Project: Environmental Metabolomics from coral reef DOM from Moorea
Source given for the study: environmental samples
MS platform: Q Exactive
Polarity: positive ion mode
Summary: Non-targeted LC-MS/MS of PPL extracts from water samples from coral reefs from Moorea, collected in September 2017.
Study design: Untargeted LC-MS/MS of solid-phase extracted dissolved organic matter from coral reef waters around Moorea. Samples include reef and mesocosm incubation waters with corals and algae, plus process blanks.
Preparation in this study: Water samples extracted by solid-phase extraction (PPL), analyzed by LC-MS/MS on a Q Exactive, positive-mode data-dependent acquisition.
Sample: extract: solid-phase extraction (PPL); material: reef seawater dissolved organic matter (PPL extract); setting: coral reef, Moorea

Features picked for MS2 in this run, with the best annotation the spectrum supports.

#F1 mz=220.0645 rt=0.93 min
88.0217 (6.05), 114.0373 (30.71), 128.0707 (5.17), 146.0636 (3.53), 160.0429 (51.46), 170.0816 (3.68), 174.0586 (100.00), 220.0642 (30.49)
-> Likely formula C8H13NO4S ([M+H]+, ion C8H14NO4S+). Class: Carboxylic acids and derivatives. Confidence 0.97.
Candidates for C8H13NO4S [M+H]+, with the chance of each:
COC(=O)C(C)N1CSCC1C(=O)O (in silico), p=16%
something else, p=84%

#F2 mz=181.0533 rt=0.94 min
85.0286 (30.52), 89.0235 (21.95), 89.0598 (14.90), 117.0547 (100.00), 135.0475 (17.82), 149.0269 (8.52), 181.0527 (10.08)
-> The ion is C6H13O4S+. Confidence 0.97.

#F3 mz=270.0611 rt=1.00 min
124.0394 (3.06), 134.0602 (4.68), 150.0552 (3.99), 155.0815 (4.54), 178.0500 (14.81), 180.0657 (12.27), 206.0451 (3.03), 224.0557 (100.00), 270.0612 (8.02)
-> Likely formula C11H11NO7 ([M+H]+, ion C11H12NO7+). Confidence 0.95.

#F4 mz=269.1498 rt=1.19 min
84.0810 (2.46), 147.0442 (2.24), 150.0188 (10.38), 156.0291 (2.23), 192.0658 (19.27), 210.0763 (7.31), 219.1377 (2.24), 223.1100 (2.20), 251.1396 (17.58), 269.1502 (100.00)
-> Tentative composition C13H21N2O4+. This ion alone may not settle the call. Confidence 0.57.

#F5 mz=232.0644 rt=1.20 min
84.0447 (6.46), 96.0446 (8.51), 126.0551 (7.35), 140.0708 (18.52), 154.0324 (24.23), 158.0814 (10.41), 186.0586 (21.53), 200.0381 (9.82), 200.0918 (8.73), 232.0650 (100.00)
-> Tentative composition C9H14NO4S+. Confidence 0.51.

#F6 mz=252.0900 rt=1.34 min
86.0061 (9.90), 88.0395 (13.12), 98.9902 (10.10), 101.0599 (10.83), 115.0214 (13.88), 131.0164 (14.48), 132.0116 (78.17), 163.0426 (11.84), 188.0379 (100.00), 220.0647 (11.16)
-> Likely formula C9H17NO5S ([M+H]+, ion C9H18NO5S+). Class: Carboxylic acids and derivatives. Confidence 0.98.

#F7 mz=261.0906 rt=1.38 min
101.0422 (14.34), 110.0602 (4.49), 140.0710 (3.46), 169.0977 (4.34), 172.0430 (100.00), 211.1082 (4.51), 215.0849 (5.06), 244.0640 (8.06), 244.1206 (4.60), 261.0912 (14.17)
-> Likely formula C10H16N2O4S ([M+H]+, ion C10H17N2O4S+). Class: Carboxylic acids and derivatives. Confidence 0.90.

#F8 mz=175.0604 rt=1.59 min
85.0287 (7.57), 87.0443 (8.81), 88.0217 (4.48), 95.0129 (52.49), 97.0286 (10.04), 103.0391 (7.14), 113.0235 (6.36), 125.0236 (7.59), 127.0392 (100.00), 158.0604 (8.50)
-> The ion is C7H11O5+. Confidence 1.00.

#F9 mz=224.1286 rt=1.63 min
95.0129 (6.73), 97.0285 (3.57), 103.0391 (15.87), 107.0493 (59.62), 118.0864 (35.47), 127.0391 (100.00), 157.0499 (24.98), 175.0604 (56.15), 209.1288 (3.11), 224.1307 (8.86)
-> The ion is C12H18NO3+. Confidence 0.96.

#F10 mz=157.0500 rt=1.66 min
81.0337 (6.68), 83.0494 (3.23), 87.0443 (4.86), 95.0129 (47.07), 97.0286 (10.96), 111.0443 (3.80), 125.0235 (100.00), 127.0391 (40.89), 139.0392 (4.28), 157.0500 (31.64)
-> The ion is C7H9O4+. Confidence 0.99.

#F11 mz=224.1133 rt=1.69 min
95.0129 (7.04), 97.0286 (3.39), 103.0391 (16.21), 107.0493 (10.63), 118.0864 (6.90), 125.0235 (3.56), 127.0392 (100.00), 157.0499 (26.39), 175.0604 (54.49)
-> Likely formula C8H14O6 ([M+NH4]+, ion C8H18NO6+). Confidence 0.92.

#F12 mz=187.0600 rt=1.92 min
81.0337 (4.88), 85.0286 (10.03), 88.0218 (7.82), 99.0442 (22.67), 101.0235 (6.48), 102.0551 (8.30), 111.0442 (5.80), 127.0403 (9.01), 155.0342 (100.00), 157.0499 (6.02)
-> Likely formula C8H10O5 ([M+H]+, ion C8H11O5+). Confidence 0.84.

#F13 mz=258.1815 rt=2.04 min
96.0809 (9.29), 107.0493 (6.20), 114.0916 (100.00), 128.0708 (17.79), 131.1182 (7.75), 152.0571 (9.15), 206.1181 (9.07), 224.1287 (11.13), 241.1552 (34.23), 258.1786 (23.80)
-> Likely formula C12H23N3O3 ([M+H]+, ion C12H24N3O3+). Class: Fatty Acyls. Confidence 0.95.
Candidates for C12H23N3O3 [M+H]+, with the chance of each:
NC(=O)CCCCCNC(=O)CCCCC(N)=O (in silico), p=18%
something else, p=82%

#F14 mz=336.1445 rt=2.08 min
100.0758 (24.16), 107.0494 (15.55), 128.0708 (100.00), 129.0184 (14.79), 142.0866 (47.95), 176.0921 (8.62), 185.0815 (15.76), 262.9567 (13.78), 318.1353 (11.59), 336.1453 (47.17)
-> Likely formula C17H21NO6 ([M+H]+, ion C17H22NO6+). Confidence 0.84.

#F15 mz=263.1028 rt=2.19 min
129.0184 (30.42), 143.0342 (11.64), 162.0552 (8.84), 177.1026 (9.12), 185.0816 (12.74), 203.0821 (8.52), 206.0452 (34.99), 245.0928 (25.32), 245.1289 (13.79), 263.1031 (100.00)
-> The ion is C13H15N2O4+. Confidence 0.99.

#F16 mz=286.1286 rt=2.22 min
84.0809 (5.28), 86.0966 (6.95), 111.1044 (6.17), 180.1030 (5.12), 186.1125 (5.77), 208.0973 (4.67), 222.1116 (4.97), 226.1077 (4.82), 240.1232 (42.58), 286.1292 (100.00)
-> Likely formula C13H19NO6 ([M+H]+, ion C13H20NO6+). Confidence 0.94.
Candidates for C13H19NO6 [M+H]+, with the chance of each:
COC1=C(N2CCCC2C(=O)O)CC(O)(CO)CC1=O (in silico), p=12%
COC1=C(N2C(=O)CCC2CO)CC(O)(CO)CC1=O, p=6%
C#CCCCC(NC(CCCC(=O)O)C(=O)O)C(=O)O (in silico), p=5%
something else, p=77%

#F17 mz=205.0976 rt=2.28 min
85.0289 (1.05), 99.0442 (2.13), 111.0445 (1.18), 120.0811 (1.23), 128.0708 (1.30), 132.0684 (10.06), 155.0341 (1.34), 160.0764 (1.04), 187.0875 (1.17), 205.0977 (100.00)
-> The ion is C11H13N2O2+. Confidence 0.99.

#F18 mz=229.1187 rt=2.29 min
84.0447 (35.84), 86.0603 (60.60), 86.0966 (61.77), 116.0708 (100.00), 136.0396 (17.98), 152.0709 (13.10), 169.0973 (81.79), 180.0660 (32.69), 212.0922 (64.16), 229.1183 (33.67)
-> Likely formula C10H16N2O4 ([M+H]+, ion C10H17N2O4+). Class: Carboxylic acids and derivatives. Confidence 0.71.

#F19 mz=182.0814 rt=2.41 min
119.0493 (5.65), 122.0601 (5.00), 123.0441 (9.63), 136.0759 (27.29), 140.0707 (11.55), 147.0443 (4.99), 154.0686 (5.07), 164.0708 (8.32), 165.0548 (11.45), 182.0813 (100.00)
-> The ion is C9H12NO3+. Confidence 1.00.

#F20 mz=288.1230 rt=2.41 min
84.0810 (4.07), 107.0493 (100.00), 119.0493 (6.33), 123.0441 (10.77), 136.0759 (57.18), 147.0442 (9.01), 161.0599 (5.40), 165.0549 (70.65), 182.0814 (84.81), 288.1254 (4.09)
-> Likely formula C16H17NO4 ([M+H]+, ion C16H18NO4+). Class: Carboxylic acids and derivatives. Confidence 0.99.

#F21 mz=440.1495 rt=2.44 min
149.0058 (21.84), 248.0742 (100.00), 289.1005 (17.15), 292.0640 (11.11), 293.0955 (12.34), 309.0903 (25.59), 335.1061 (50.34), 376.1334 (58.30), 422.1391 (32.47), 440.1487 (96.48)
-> Tentative composition C19H26N3O7S+. Confidence 0.56.

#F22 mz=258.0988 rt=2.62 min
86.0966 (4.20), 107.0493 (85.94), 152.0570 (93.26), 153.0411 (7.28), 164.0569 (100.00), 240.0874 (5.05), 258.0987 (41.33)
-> Likely formula C12H11N5O2 ([M+H]+, ion C12H12N5O2+). Class: Imidazopyrimidines. Confidence 0.98.
Candidates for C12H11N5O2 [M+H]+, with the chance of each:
2-[(4-hydroxyphenyl)methylamino]-1,7-dihydropurin-6-one, O=c1[nH]c(NCc2ccc(O)cc2)nc2nc[nH]c12, p=48%
something else, p=52%

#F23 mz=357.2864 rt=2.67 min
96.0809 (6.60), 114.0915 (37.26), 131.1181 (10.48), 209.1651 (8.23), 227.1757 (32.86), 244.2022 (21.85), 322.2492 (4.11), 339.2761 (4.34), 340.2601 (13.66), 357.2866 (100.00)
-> Likely formula C18H36N4O3 ([M+H]+, ion C18H37N4O3+). Confidence 0.99.
Candidates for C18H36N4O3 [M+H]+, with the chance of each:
NCCCCCC(=O)NCCCCCC(=O)NCCCCCC(N)=O (in silico), p=21%
something else, p=79%

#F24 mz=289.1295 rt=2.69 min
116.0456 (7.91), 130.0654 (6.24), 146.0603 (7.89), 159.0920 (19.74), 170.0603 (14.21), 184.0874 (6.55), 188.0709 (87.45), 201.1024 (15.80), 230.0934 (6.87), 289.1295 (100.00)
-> Likely formula C14H16N4O3 ([M+H]+, ion C14H17N4O3+). Class: Carboxylic acids and derivatives. Confidence 0.95.

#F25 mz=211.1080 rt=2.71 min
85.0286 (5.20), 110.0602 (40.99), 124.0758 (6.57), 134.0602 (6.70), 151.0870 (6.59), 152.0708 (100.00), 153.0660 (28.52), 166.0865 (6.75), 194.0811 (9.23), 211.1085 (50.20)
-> The ion is C10H15N2O3+. Confidence 1.00.

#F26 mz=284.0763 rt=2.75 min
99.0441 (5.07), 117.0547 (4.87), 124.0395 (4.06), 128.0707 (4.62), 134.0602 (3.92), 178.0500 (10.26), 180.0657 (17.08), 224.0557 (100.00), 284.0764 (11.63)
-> Likely formula C12H13NO7 ([M+H]+, ion C12H14NO7+). Confidence 0.74.

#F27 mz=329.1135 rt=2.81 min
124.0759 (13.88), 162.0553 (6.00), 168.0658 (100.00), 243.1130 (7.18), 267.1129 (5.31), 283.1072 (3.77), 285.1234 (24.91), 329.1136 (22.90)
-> Likely formula C17H16N2O5 ([M+H]+, ion C17H17N2O5+). Confidence 0.74.

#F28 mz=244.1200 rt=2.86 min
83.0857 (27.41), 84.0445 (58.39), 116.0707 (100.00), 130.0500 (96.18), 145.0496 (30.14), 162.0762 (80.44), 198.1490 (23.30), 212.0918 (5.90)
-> Likely formula C11H17NO5 ([M+H]+, ion C11H18NO5+). Class: Carboxylic acids and derivatives. Confidence 0.91.

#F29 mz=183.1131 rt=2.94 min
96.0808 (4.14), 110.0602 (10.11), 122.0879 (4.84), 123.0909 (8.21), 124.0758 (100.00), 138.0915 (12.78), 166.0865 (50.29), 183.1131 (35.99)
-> The ion is C9H15N2O2+. Confidence 1.00.

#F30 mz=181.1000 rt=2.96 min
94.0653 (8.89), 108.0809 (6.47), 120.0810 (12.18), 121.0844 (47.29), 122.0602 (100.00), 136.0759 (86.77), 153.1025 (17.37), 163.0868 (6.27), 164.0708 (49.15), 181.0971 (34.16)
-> The ion is C9H13N2O2+. Confidence 0.92.

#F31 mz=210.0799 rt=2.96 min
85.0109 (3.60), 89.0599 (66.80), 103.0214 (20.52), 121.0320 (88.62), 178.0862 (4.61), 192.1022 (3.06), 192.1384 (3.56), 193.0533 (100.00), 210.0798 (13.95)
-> The ion is C7H16NO4S+. Class: Carboxylic acids and derivatives. Confidence 0.93.

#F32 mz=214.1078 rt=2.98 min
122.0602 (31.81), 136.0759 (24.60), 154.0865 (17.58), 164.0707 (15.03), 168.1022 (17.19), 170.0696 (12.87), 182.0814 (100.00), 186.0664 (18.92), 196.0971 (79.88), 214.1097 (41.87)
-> Likely formula C10H15NO4 ([M+H]+, ion C10H16NO4+). Confidence 0.93.

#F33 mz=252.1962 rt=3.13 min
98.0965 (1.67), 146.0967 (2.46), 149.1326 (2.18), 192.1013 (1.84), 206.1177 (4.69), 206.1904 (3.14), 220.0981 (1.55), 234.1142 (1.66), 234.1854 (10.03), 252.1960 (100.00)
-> The ion is C15H26NO2+. Confidence 0.99.

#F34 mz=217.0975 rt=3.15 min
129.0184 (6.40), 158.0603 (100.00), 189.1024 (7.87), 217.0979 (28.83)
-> The ion is C12H13N2O2+. Confidence 1.00.

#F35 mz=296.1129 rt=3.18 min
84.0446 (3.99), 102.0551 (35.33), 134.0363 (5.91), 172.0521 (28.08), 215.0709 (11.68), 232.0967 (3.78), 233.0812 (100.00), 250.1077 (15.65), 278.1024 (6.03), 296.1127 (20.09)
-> Likely formula C14H17NO6 ([M+H]+, ion C14H18NO6+). Confidence 0.93.

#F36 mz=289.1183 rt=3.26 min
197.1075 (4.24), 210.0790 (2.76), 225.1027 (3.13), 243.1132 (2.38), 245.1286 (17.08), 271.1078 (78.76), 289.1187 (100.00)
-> Likely formula C15H16N2O4 ([M+H]+, ion C15H17N2O4+). Confidence 0.97.

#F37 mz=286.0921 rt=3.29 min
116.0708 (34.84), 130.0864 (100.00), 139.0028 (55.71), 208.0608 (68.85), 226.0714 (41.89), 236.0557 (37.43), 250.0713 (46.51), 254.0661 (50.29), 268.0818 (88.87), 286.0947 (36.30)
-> Likely formula C12H15NO7 ([M+H]+, ion C12H16NO7+). Confidence 0.95.

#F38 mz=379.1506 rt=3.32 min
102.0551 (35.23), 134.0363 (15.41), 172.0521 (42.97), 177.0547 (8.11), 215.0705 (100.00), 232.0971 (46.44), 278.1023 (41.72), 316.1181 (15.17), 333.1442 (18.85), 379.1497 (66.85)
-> The ion is C18H23N2O7+. Class: Carboxylic acids and derivatives. Confidence 1.00.
